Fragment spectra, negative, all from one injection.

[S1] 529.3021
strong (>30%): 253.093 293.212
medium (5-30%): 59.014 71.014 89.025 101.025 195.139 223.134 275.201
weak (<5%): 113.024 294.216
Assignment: Composition C27H45O10-; not identified further. Likely class: Fatty Acyls. Estimated probability 1.00. CE 27.5.
Peak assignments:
59.014 C2H3O2-
71.014 C3H3O2-
89.025 C3H5O3-
101.025 C4H5O3-
113.024 C5H5O3-
195.139 C12H19O2-
223.134 C13H19O3-
253.093 C9H17O8-
275.201 C18H27O2-
293.212 C18H29O3-

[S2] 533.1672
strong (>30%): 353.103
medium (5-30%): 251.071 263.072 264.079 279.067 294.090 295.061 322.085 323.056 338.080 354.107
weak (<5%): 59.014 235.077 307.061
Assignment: Likely formula C26H30O12 ([M-H]-, ion C26H29O12-). Estimated probability 0.96. CE 27.5.
Peak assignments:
59.014 C2H3O2-
235.077 C16H11O2-
251.071 C16H11O3-
263.072 C17H11O3-
279.067 C17H11O4-
295.061 C17H11O5-
307.061 C18H11O5-
323.056 C18H11O6-
338.080 C19H14O6-•
353.103 C20H17O6- (loss of C6H12O6)

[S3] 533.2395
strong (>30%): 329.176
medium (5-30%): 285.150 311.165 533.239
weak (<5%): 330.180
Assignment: Likely formula C28H38O10 ([M-H]-, ion C28H37O10-). Estimated probability 0.97. CE 27.5.
Peak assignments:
285.150 C18H21O3-
311.165 C20H23O3-
329.176 C20H25O4-
533.239 C28H37O10- precursor

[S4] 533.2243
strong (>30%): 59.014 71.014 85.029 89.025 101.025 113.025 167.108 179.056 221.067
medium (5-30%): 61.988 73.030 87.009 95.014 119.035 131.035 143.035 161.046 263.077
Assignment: Composition C24H37O13-; not identified further. Estimated probability 0.96. CE 27.5.
Peak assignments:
59.014 C2H3O2-
71.014 C3H3O2-
73.030 C3H5O2-
85.029 C4H5O2-
87.009 C3H3O3-
89.025 C3H5O3-
95.014 C5H3O2-
101.025 C4H5O3-
113.025 C5H5O3-
119.035 C4H7O4-
131.035 C5H7O4-
143.035 C6H7O4-
161.046 C6H9O5-
167.108 C10H15O2-
179.056 C6H11O6-
221.067 C8H13O7-
263.077 C10H15O8-

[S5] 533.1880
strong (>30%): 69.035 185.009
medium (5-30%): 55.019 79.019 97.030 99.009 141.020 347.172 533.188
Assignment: Composition C23H33O14-; not identified further. Estimated probability 0.98. CE 27.5.
Peak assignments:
55.019 C3H3O-
69.035 C4H5O-
79.019 C5H3O-
97.030 C5H5O2-
99.009 C4H3O3-
141.020 C6H5O4-
185.009 C7H5O6-
347.172 C16H27O8- (loss of C7H6O6)
533.188 C23H33O14- precursor

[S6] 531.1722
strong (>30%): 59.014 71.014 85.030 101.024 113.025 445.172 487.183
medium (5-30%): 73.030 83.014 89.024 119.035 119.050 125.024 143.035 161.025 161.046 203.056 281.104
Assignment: Formula only (level 4): ion C23H31O14-; adduct uncertain. CE 27.5.
Peak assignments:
59.014 C2H3O2-
71.014 C3H3O2-
73.030 C3H5O2-
83.014 C4H3O2-
85.030 C4H5O2-
89.024 C3H5O3-
101.024 C4H5O3-
113.025 C5H5O3-
119.035 C4H7O4-
119.050 C8H7O-
125.024 C6H5O3-
143.035 C6H7O4-
161.025 C9H5O3-
161.046 C6H9O5-
203.056 C8H11O6-
281.104 C14H17O6-
445.172 C20H29O11- (loss of C3H2O3)
487.183 C22H31O12- (loss of CO2)

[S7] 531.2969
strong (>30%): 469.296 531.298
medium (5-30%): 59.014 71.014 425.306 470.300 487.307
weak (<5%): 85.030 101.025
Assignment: Likely formula C30H44O8 ([M-H]-, ion C30H43O8-). Estimated probability 0.99. CE 27.5.
Peak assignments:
59.014 C2H3O2-
71.014 C3H3O2-
85.030 C4H5O2-
101.025 C4H5O3-
425.306 C28H41O3- (loss of C2H2O5)
469.296 C29H41O5- (loss of CH2O3)
487.307 C29H43O6- (loss of CO2)
531.298 C30H43O8- precursor

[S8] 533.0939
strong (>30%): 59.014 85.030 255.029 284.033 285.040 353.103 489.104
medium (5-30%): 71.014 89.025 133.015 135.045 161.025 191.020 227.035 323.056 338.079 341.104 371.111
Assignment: Composition C24H21O14-; not identified further. Estimated probability 1.00. CE 27.5.
Peak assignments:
59.014 C2H3O2-
71.014 C3H3O2-
85.030 C4H5O2-
89.025 C3H5O3-
133.015 C4H5O5-
135.045 C8H7O2-
161.025 C9H5O3-
191.020 C6H7O7-
227.035 C13H7O4-
284.033 C15H8O6-•
285.040 C15H9O6-
323.056 C18H11O6-
338.079 C19H14O6-•
341.104 C19H17O6- (loss of C5H4O8)
353.103 C20H17O6- (loss of C4H4O8)
489.104 C23H21O12- (loss of CO2)

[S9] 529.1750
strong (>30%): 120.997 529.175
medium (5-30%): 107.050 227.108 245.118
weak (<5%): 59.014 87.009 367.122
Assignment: The ion is best explained as C24H33O11S-. CE 27.5.
Peak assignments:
59.014 C2H3O2-
87.009 C3H3O3-
107.050 C7H7O-
120.997 C3H5O3S-
227.108 C15H15O2-
245.118 C15H17O3-
367.122 C18H23O6S- (loss of C6H10O5)
529.175 C24H33O11S- precursor

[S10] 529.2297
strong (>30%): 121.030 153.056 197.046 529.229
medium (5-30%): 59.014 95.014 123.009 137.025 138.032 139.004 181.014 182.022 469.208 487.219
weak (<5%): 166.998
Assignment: Best ion formula, uncertain: C25H37O12-. Estimated probability 0.60. CE 27.5.
Peak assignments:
59.014 C2H3O2-
95.014 C5H3O2-
121.030 C7H5O2-
137.025 C7H5O3-
153.056 C8H9O3-
181.014 C8H5O5-
197.046 C9H9O5-
469.208 C23H33O10- (loss of C2H4O2)
487.219 C23H35O11- (loss of C2H2O)
529.229 C25H37O12- precursor

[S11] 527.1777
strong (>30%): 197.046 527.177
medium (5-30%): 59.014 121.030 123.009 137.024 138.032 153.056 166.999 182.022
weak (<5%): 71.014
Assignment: Likely formula C24H32O13 ([M-H]-, ion C24H31O13-). Estimated probability 0.97. CE 27.5.
Peak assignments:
59.014 C2H3O2-
71.014 C3H3O2-
121.030 C7H5O2-
137.024 C7H5O3-
153.056 C8H9O3-
182.022 C8H6O5-•
197.046 C9H9O5-
527.177 C24H31O13- precursor
Candidates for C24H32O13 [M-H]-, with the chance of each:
COc1cc(C(=O)OCC2OC(OC3OC=CC4C(O)CC(C)(O)C34)C(O)C(O)C2O)cc(OC)c1O (in silico): 16%
something else: 84%

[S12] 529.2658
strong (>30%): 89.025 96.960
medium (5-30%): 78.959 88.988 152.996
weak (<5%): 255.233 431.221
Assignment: No annotation. CE 27.5.

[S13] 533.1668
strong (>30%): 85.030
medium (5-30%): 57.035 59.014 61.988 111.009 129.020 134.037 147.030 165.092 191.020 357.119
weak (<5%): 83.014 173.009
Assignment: Likely formula C26H30O12 ([M-H]-, ion C26H29O12-). Estimated probability 0.94. CE 27.5.
Peak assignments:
57.035 C3H5O-
59.014 C2H3O2-
83.014 C4H3O2-
85.030 C4H5O2-
111.009 C5H3O3-
129.020 C5H5O4-
147.030 C5H7O5-
165.092 C10H13O2-
173.009 C6H5O6-
191.020 C6H7O7-
357.119 C16H21O9- (loss of C10H8O3)

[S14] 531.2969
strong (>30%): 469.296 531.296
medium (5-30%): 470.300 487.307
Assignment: Likely formula C30H44O8 ([M-H]-, ion C30H43O8-). Estimated probability 0.99. CE 27.5.
Peak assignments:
469.296 C29H41O5- (loss of CH2O3)
487.307 C29H43O6- (loss of CO2)
531.296 C30H43O8- precursor

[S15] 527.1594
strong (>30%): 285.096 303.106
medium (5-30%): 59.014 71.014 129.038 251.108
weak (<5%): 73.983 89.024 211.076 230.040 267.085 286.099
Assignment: Formula C24H32O11S ([M-H]-), rings plus double bonds: 9. No structure assigned. CE 27.5.
Peak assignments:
59.014 C2H3O2-
71.014 C3H3O2-
89.024 C3H5O3-
129.038 C6H9OS-
211.076 C14H11O2-
251.108 C17H15O2-
267.085 C17H15OS-
285.096 C17H17O2S-
303.106 C17H19O3S-

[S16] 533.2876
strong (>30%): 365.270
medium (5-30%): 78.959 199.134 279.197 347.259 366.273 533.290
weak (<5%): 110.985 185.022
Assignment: No confident match or formula. CE 27.5.

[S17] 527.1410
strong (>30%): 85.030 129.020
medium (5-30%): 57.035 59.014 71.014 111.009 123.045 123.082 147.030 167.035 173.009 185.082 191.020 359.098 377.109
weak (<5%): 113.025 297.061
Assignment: Best ion formula, uncertain: C23H27O14-. Estimated probability 0.87. CE 27.5.
Peak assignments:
57.035 C3H5O-
59.014 C2H3O2-
71.014 C3H3O2-
85.030 C4H5O2-
111.009 C5H3O3-
113.025 C5H5O3-
123.045 C7H7O2-
123.082 C8H11O-
129.020 C5H5O4-
147.030 C5H7O5-
167.035 C8H7O4-
173.009 C6H5O6-
185.082 C9H13O4-
191.020 C6H7O7-
297.061 C13H13O8-
359.098 C15H19O10- (loss of C8H8O4)
377.109 C15H21O11- (loss of C8H6O3)

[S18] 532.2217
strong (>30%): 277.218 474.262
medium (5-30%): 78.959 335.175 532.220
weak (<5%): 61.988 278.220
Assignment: Unassigned. CE 27.5.

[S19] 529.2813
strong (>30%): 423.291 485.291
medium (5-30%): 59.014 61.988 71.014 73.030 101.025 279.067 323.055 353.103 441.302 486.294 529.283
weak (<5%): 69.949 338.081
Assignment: Likely formula C30H42O8 ([M-H]-, ion C30H41O8-). Estimated probability 0.99. CE 27.5.
Peak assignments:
59.014 C2H3O2-
71.014 C3H3O2-
73.030 C3H5O2-
101.025 C4H5O3-
279.067 C17H11O4-
423.291 C28H39O3- (loss of C2H2O5)
441.302 C28H41O4- (loss of C2O4)
485.291 C29H41O6- (loss of CO2)
529.283 C30H41O8- precursor

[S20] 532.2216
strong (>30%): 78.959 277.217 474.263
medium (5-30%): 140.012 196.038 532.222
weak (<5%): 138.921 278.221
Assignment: Unassigned. CE 27.5.

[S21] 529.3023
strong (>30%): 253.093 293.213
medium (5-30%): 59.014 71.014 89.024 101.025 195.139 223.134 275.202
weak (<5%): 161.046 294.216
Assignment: Composition C27H45O10-; not identified further. Estimated probability 1.00. CE 27.5.
Peak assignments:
59.014 C2H3O2-
71.014 C3H3O2-
89.024 C3H5O3-
101.025 C4H5O3-
161.046 C6H9O5-
195.139 C12H19O2-
223.134 C13H19O3-
253.093 C9H17O8-
275.202 C18H27O2-
293.213 C18H29O3-

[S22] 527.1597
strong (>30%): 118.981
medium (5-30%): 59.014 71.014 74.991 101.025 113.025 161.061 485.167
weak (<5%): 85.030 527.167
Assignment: C24H31O11S- fits the precursor and fragments; [M-H]- of C24H32O11S. Structure not assigned. CE 27.5.
Peak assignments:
59.014 C2H3O2-
71.014 C3H3O2-
74.991 C2H3OS-
85.030 C4H5O2-
101.025 C4H5O3-
113.025 C5H5O3-
118.981 C3H3O3S-
161.061 C10H9O2-

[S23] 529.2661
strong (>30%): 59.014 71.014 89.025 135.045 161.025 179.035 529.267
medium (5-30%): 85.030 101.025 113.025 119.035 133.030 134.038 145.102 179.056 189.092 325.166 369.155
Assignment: Best ion formula, uncertain: C26H41O11-. Estimated probability 0.84. CE 27.5.
Peak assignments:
59.014 C2H3O2-
71.014 C3H3O2-
85.030 C4H5O2-
89.025 C3H5O3-
101.025 C4H5O3-
113.025 C5H5O3-
119.035 C4H7O4-
133.030 C8H5O2-
135.045 C8H7O2-
145.102 C11H13-
161.025 C9H5O3-
179.035 C9H7O4-
179.056 C6H11O6-
189.092 C12H13O2-
325.166 C17H25O6-
369.155 C18H25O8- (loss of C8H16O3)
529.267 C26H41O11- precursor

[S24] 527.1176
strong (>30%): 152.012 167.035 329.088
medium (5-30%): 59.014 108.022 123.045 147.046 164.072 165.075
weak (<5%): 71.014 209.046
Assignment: Likely formula C20H28O14 ([M+Cl]-, ion C20H28ClO14-). Estimated probability 0.96. CE 27.5.
Peak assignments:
59.014 C2H3O2-
71.014 C3H3O2-
108.022 C6H4O2-•
123.045 C7H7O2-
147.046 C9H7O2-
152.012 C7H4O4-•
167.035 C8H7O4-
209.046 C10H9O5-
329.088 C14H17O9- (loss of C6H11ClO5)

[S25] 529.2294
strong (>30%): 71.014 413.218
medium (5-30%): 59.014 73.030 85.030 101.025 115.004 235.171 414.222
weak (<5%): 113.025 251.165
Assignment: Composition C25H37O12-; not identified further. Estimated probability 0.97. CE 27.5.
Peak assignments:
59.014 C2H3O2-
71.014 C3H3O2-
73.030 C3H5O2-
85.030 C4H5O2-
101.025 C4H5O3-
113.025 C5H5O3-
115.004 C4H3O4-
235.171 C15H23O2-
251.165 C15H23O3-
413.218 C21H33O8- (loss of C4H4O4)

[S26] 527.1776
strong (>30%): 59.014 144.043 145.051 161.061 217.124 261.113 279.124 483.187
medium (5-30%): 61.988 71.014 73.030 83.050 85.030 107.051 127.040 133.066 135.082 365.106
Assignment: Composition C24H31O13-; not identified further. Estimated probability 0.97. CE 27.5.
Peak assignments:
59.014 C2H3O2-
71.014 C3H3O2-
73.030 C3H5O2-
83.050 C5H7O-
85.030 C4H5O2-
107.051 C7H7O-
127.040 C6H7O3-
133.066 C9H9O-
135.082 C9H11O-
145.051 C6H9O4-
161.061 C10H9O2-
217.124 C14H17O2-
261.113 C15H17O4-
279.124 C15H19O5-
483.187 C23H31O11- (loss of CO2)

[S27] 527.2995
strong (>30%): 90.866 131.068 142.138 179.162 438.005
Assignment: Unassigned. CE 27.5.

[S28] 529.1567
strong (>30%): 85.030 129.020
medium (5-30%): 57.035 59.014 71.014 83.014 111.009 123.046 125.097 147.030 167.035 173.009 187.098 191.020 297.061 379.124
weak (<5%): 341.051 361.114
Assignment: Likely formula C23H30O14 ([M-H]-, ion C23H29O14-). Estimated probability 0.98. CE 27.5.
Peak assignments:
57.035 C3H5O-
59.014 C2H3O2-
71.014 C3H3O2-
83.014 C4H3O2-
85.030 C4H5O2-
111.009 C5H3O3-
123.046 C7H7O2-
125.097 C8H13O-
129.020 C5H5O4-
147.030 C5H7O5-
167.035 C8H7O4-
173.009 C6H5O6-
187.098 C9H15O4-
191.020 C6H7O7-
341.051 C14H13O10- (loss of C9H16O4)
361.114 C15H21O10- (loss of C8H8O4)
379.124 C15H23O11- (loss of C8H6O3)

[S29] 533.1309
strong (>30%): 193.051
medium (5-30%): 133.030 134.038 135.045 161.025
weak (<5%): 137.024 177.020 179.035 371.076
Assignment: Likely formula C25H26O13 ([M-H]-, ion C25H25O13-). Estimated probability 0.94. CE 27.5.
Peak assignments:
133.030 C8H5O2-
134.038 C8H6O2-•
135.045 C8H7O2-
137.024 C7H5O3-
161.025 C9H5O3-
177.020 C9H5O4-
179.035 C9H7O4-
193.051 C10H9O4-

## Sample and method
Study organism: Leonurus japonicus
Mass spectrometer: Q Exactive
Data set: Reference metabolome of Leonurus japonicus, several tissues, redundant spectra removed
